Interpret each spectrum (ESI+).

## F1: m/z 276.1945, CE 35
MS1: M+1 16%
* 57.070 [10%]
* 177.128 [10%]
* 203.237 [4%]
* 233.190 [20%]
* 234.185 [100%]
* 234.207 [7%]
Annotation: The ion is C17H26NO2+. Confidence 0.99. Observed at 831 s.
Peak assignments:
- m/z 57.070 C4H9+
- m/z 177.128 C12H17O+
- m/z 233.190 C16H25O+
- m/z 234.185 C15H24NO+

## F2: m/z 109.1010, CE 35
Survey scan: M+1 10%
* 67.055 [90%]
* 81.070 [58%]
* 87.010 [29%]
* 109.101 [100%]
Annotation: The ion is C8H13+. Confidence 1.00. Observed at 837 s.
Peak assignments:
- m/z 67.055 C5H7+
- m/z 81.070 C6H9+
- m/z 109.101 precursor

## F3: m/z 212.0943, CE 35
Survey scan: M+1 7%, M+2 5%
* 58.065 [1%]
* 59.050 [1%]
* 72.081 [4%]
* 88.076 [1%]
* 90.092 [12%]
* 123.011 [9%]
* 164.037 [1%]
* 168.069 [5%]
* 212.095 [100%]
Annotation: The ion is C7H18NO4S+. Likely class: Organic sulfonic acids and derivatives. Confidence 1.00. Observed at 881 s.
Peak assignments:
- m/z 58.065 C3H8N+
- m/z 59.050 C3H7O+
- m/z 72.081 C4H10N+
- m/z 88.076 C4H10NO+
- m/z 90.092 C4H12NO+
- m/z 123.011 C3H7O3S+
- m/z 164.037 C5H10NO3S+
- m/z 168.069 C5H14NO3S+
- m/z 212.095 precursor

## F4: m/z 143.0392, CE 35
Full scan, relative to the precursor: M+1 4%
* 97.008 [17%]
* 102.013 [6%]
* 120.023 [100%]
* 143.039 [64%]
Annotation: No annotation. Observed at 901 s.

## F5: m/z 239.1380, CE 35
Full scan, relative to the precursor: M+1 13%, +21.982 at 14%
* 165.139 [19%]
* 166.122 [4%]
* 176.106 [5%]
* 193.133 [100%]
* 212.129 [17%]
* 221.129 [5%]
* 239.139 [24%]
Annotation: The ion is C12H19N2O3+. Likely class: Carboxylic acids and derivatives. Confidence 0.98. Observed at 857 s.
Peak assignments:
- m/z 165.139 C10H17N2+
- m/z 166.122 C10H16NO+
- m/z 176.106 C11H14NO+
- m/z 193.133 C11H17N2O+
- m/z 212.129 C11H18NO3+
- m/z 221.129 C12H17N2O2+
- m/z 239.139 precursor
Possible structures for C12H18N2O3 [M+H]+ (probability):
- O=C(O)C1C2CNCC(C2)C2CCCC(=O)N21 (4%)
- 2-amino-6-(2-formyl-5-methylpyrrol-1-yl)hexanoic acid, Cc1ccc(C=O)n1CCCCC(N)C(=O)O (in silico) (4%)
- O=C(O)C1CC2(CN1)CC1(CCCC1)NC2=O (3%)
- none of these (89%)

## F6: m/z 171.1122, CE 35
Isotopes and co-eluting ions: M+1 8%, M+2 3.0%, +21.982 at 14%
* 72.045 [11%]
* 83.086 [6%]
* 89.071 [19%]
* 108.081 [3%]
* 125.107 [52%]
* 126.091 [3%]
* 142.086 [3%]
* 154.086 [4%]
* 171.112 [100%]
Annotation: The ion is C8H15N2O2+. Confidence 0.99. Observed at 844 s.
Peak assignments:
- m/z 72.045 C3H6NO+
- m/z 83.086 C6H11+
- m/z 89.071 C3H9N2O+
- m/z 108.081 C7H10N+
- m/z 125.107 C7H13N2+
- m/z 126.091 C7H12NO+
- m/z 142.086 C7H12NO2+
- m/z 154.086 C8H12NO2+
- m/z 171.112 precursor

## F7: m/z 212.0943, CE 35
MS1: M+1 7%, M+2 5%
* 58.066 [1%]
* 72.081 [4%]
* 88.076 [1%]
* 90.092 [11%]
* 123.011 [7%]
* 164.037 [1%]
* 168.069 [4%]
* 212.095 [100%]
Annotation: The ion is C7H18NO4S+. Likely class: Organic sulfonic acids and derivatives. Confidence 1.00. Observed at 857 s.
Peak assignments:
- m/z 58.066 C3H8N+
- m/z 72.081 C4H10N+
- m/z 88.076 C4H10NO+
- m/z 90.092 C4H12NO+
- m/z 123.011 C3H7O3S+
- m/z 164.037 C5H10NO3S+
- m/z 168.069 C5H14NO3S+
- m/z 212.095 precursor

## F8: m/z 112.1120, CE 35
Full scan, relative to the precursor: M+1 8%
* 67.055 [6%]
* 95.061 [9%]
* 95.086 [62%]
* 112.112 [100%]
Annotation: The ion is C7H14N+. Confidence 1.00. Observed at 830 s.
Peak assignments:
- m/z 67.055 C5H7+
- m/z 95.086 C7H11+
- m/z 112.112 precursor

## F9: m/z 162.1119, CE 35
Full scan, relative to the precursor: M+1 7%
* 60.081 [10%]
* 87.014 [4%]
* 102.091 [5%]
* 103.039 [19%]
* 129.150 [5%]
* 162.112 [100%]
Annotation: The ion is C7H16NO3+. Confidence 1.00. Observed at 884 s.
Peak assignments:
- m/z 60.081 C3H10N+
- m/z 102.091 C5H12NO+
- m/z 103.039 C4H7O3+
- m/z 162.112 precursor

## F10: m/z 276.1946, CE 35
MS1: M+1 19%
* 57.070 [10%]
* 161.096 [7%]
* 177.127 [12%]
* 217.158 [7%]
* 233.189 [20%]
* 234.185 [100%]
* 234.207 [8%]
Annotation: The ion is C17H26NO2+. Confidence 0.93. Observed at 887 s.
Peak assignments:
- m/z 57.070 C4H9+
- m/z 161.096 C11H13O+
- m/z 177.127 C12H17O+
- m/z 217.158 C15H21O+
- m/z 233.189 C16H25O+
- m/z 234.185 C15H24NO+
Possible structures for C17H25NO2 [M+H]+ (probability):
- CC(C)(C)c1cc(C2CC(=O)N2)cc(C(C)(C)C)c1O (in silico) (10%)
- 3-(3,5-ditert-butyl-2-hydroxyphenyl)prop-2-enamide, CC(C)(C)c1cc(C=CC(N)=O)c(O)c(C(C)(C)C)c1 (3%)
- none of these (87%)

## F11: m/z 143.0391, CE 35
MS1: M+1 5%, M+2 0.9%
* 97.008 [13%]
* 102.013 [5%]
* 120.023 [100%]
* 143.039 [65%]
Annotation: No confident match or formula. Observed at 877 s.

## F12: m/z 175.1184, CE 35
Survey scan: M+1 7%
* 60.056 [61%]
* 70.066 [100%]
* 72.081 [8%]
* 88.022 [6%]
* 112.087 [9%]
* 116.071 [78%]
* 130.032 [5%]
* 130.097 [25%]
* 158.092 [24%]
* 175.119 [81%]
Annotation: Level 2: Arginine | C6H14N4O2 | [M+H]+ | NC(N)=NCCCC(N)C(=O)O Regioisomers cannot be ruled out by MS2. (Organic acids and derivatives > Carboxylic acids and derivatives). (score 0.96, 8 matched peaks). Observed at 891 s.
Peak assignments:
- m/z 70.066 C4H8N+
- m/z 72.081 C4H10N+
- m/z 112.087 C5H10N3+
- m/z 116.071 C5H10NO2+ (piece *CCCC(N)C(=O)O)
- m/z 130.097 C5H12N3O+
- m/z 158.092 C6H12N3O2+
- m/z 175.119 precursor

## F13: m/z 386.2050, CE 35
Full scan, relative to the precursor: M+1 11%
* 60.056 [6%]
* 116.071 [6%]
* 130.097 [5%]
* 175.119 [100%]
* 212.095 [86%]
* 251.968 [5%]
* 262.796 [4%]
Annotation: Not annotated. Observed at 817 s.

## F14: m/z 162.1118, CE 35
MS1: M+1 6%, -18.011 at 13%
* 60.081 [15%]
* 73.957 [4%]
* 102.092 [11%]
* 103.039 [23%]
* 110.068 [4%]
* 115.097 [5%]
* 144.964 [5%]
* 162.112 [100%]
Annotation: The ion is C7H16NO3+. Confidence 1.00. Observed at 837 s.
Peak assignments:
- m/z 60.081 C3H10N+
- m/z 102.092 C5H12NO+
- m/z 103.039 C4H7O3+
- m/z 162.112 precursor

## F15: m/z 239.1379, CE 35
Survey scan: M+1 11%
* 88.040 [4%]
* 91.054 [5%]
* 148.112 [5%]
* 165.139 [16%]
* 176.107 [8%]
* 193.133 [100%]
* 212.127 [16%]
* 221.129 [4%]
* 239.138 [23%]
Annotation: The ion is C12H19N2O3+. Confidence 0.98. Observed at 811 s.
Peak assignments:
- m/z 88.040 C3H6NO2+
- m/z 91.054 C7H7+
- m/z 148.112 C10H14N+
- m/z 165.139 C10H17N2+
- m/z 176.107 C11H14NO+
- m/z 193.133 C11H17N2O+
- m/z 212.127 C11H18NO3+
- m/z 221.129 C12H17N2O2+
- m/z 239.138 precursor
Possible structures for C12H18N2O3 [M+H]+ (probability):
- O=C(O)C1C2CNCC(C2)C2CCCC(=O)N21 (4%)
- 2-amino-6-(2-formyl-5-methylpyrrol-1-yl)hexanoic acid, Cc1ccc(C=O)n1CCCCC(N)C(=O)O (in silico) (4%)
- O=C(O)C1CC2(CN1)CC1(CCCC1)NC2=O (3%)
- none of these (89%)

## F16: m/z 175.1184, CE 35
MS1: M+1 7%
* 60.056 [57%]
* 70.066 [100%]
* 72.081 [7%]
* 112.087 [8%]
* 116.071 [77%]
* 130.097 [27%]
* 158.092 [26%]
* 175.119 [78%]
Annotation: [M+H]+, C6H14N4O2, NC(N)=NCCCC(N)C(=O)O, Arginine [level 2]. Belongs to Carboxylic acids and derivatives. Observed at 867 s.
Peak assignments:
- m/z 70.066 C4H8N+
- m/z 72.081 C4H10N+
- m/z 112.087 C5H10N3+
- m/z 116.071 C5H10NO2+ (piece *CCCC(N)C(=O)O)
- m/z 130.097 C5H12N3O+
- m/z 158.092 C6H12N3O2+
- m/z 175.119 precursor

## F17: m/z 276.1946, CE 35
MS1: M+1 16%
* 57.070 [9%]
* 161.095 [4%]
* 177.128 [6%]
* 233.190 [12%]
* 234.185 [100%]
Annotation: The ion is C17H26NO2+. Confidence 0.93. Observed at 854 s.
Peak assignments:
- m/z 57.070 C4H9+
- m/z 177.128 C12H17O+
- m/z 233.190 C16H25O+
- m/z 234.185 C15H24NO+

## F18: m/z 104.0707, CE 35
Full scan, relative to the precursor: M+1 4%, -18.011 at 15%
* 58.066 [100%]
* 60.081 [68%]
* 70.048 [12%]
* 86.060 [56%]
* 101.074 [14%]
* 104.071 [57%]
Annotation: The ion is C4H10NO2+. Confidence 0.95. Observed at 897 s.
Peak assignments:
- m/z 58.066 C3H8N+
- m/z 60.081 C3H10N+
- m/z 86.060 C4H8NO+
- m/z 104.071 precursor
Possible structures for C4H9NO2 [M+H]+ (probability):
- 3-amino-1-hydroxybutan-2-one, CC(N)C(=O)CO (6%)
- 1-hydroxy-1-(methylamino)propan-2-one, CNC(O)C(C)=O (5%)
- azetidin-1-ylmethanediol, OC(O)N1CCC1 (4%)
- none of these (85%)

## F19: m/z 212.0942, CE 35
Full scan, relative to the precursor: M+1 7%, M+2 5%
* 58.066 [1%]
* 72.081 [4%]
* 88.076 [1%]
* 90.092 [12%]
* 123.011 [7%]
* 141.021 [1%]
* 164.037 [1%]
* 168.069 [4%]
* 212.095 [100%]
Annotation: The ion is C7H18NO4S+. Likely class: Organic sulfonic acids and derivatives. Confidence 1.00. Observed at 833 s.
Peak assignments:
- m/z 58.066 C3H8N+
- m/z 72.081 C4H10N+
- m/z 88.076 C4H10NO+
- m/z 90.092 C4H12NO+
- m/z 123.011 C3H7O3S+
- m/z 141.021 C3H9O4S+
- m/z 164.037 C5H10NO3S+
- m/z 168.069 C5H14NO3S+
- m/z 212.095 precursor

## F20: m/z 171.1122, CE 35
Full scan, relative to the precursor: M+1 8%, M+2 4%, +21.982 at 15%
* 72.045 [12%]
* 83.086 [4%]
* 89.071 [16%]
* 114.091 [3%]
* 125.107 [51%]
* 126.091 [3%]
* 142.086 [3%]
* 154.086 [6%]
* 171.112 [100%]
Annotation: The ion is C8H15N2O2+. Confidence 0.99. Observed at 867 s.
Peak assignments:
- m/z 72.045 C3H6NO+
- m/z 83.086 C6H11+
- m/z 89.071 C3H9N2O+
- m/z 114.091 C6H12NO+
- m/z 125.107 C7H13N2+
- m/z 126.091 C7H12NO+
- m/z 142.086 C7H12NO2+
- m/z 154.086 C8H12NO2+
- m/z 171.112 precursor

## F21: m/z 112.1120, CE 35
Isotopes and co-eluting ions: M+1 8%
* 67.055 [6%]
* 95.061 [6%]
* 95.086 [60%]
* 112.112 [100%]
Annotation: The ion is C7H14N+. Confidence 1.00. Observed at 877 s.
Peak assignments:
- m/z 67.055 C5H7+
- m/z 95.086 C7H11+
- m/z 112.112 precursor

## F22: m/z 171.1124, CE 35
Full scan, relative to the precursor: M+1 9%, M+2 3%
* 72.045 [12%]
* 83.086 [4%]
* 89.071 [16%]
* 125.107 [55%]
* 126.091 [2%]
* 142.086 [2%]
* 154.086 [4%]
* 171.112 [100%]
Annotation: The ion is C8H15N2O2+. Confidence 0.99. Observed at 821 s.
Peak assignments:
- m/z 72.045 C3H6NO+
- m/z 83.086 C6H11+
- m/z 89.071 C3H9N2O+
- m/z 125.107 C7H13N2+
- m/z 126.091 C7H12NO+
- m/z 142.086 C7H12NO2+
- m/z 154.086 C8H12NO2+
- m/z 171.112 precursor

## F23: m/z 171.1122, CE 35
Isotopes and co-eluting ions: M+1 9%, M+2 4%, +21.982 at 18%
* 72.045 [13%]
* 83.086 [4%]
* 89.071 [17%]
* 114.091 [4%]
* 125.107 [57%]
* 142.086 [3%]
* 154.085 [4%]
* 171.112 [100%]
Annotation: The ion is C8H15N2O2+. Confidence 0.99. Observed at 891 s.
Peak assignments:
- m/z 72.045 C3H6NO+
- m/z 83.086 C6H11+
- m/z 89.071 C3H9N2O+
- m/z 114.091 C6H12NO+
- m/z 125.107 C7H13N2+
- m/z 142.086 C7H12NO2+
- m/z 154.085 C8H12NO2+
- m/z 171.112 precursor

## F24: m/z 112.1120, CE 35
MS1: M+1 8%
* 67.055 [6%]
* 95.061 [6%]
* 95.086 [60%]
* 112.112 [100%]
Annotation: The ion is C7H14N+. Confidence 1.00. Observed at 901 s.
Peak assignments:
- m/z 67.055 C5H7+
- m/z 95.086 C7H11+
- m/z 112.112 precursor

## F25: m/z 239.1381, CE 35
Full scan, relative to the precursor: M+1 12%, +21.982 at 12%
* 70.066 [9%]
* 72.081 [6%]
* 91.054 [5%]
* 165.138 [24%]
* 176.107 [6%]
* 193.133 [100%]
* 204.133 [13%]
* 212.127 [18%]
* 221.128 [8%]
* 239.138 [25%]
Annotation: The ion is C12H19N2O3+. Confidence 0.98. Observed at 881 s.
Peak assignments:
- m/z 70.066 C4H8N+
- m/z 72.081 C4H10N+
- m/z 91.054 C7H7+
- m/z 165.138 C10H17N2+
- m/z 176.107 C11H14NO+
- m/z 193.133 C11H17N2O+
- m/z 212.127 C11H18NO3+
- m/z 221.128 C12H17N2O2+
- m/z 239.138 precursor
Possible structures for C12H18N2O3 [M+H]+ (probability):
- O=C(O)C1C2CNCC(C2)C2CCCC(=O)N21 (4%)
- 2-amino-6-(2-formyl-5-methylpyrrol-1-yl)hexanoic acid, Cc1ccc(C=O)n1CCCCC(N)C(=O)O (in silico) (4%)
- O=C(O)C1CC2(CN1)CC1(CCCC1)NC2=O (3%)
- none of these (89%)

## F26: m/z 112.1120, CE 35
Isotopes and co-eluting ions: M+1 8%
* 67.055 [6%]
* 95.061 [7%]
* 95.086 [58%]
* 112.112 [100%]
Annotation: The ion is C7H14N+. Confidence 1.00. Observed at 853 s.
Peak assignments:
- m/z 67.055 C5H7+
- m/z 95.086 C7H11+
- m/z 112.112 precursor

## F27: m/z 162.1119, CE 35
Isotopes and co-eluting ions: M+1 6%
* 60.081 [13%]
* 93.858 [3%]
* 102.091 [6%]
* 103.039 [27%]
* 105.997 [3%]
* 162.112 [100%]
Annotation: The ion is C7H16NO3+. Confidence 1.00. Observed at 814 s.
Peak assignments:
- m/z 60.081 C3H10N+
- m/z 102.091 C5H12NO+
- m/z 103.039 C4H7O3+
- m/z 162.112 precursor

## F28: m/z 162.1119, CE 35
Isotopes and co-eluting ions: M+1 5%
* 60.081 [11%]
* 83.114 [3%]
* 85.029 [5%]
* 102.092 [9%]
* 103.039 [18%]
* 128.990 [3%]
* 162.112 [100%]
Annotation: The ion is C7H16NO3+. Confidence 1.00. Observed at 861 s.
Peak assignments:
- m/z 60.081 C3H10N+
- m/z 85.029 C4H5O2+
- m/z 102.092 C5H12NO+
- m/z 103.039 C4H7O3+
- m/z 162.112 precursor

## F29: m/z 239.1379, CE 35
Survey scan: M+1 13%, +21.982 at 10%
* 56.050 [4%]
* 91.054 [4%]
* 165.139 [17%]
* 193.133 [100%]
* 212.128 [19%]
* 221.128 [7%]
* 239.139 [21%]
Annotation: The ion is C12H19N2O3+. Confidence 0.98. Observed at 834 s.
Peak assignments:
- m/z 56.050 C3H6N+
- m/z 91.054 C7H7+
- m/z 165.139 C10H17N2+
- m/z 193.133 C11H17N2O+
- m/z 212.128 C11H18NO3+
- m/z 221.128 C12H17N2O2+
- m/z 239.139 precursor
Possible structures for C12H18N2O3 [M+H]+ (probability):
- O=C(O)C1C2CNCC(C2)C2CCCC(=O)N21 (4%)
- 2-amino-6-(2-formyl-5-methylpyrrol-1-yl)hexanoic acid, Cc1ccc(C=O)n1CCCCC(N)C(=O)O (in silico) (4%)
- O=C(O)C1CC2(CN1)CC1(CCCC1)NC2=O (3%)
- none of these (89%)

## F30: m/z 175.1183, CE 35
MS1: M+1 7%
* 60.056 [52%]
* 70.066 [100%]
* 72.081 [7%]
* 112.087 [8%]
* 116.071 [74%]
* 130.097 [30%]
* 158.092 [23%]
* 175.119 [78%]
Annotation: [M+H]+ of Arginine (C6H14N4O2); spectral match. NC(N)=NCCCC(N)C(=O)O Isomers are not excluded. Observed at 843 s.
Peak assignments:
- m/z 70.066 C4H8N+
- m/z 72.081 C4H10N+
- m/z 112.087 C5H10N3+
- m/z 116.071 C5H10NO2+ (piece *CCCC(N)C(=O)O)
- m/z 130.097 C5H12N3O+
- m/z 158.092 C6H12N3O2+
- m/z 175.119 precursor

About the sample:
Organism or sample type: Mus musculus
Instrument: Thermo Q Exactive Orbitrap
Preparation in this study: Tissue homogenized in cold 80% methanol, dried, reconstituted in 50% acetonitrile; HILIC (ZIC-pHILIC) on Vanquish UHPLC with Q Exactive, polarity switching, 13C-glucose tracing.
Run details: material: placenta; genotype: Akita (diabetic dam); method: HILIC, polarity switching, 13C-glucose tracing; chromatography: HILIC; SeQuant ZIC-HILIC (150 x 2.1mm,5um)
Dataset: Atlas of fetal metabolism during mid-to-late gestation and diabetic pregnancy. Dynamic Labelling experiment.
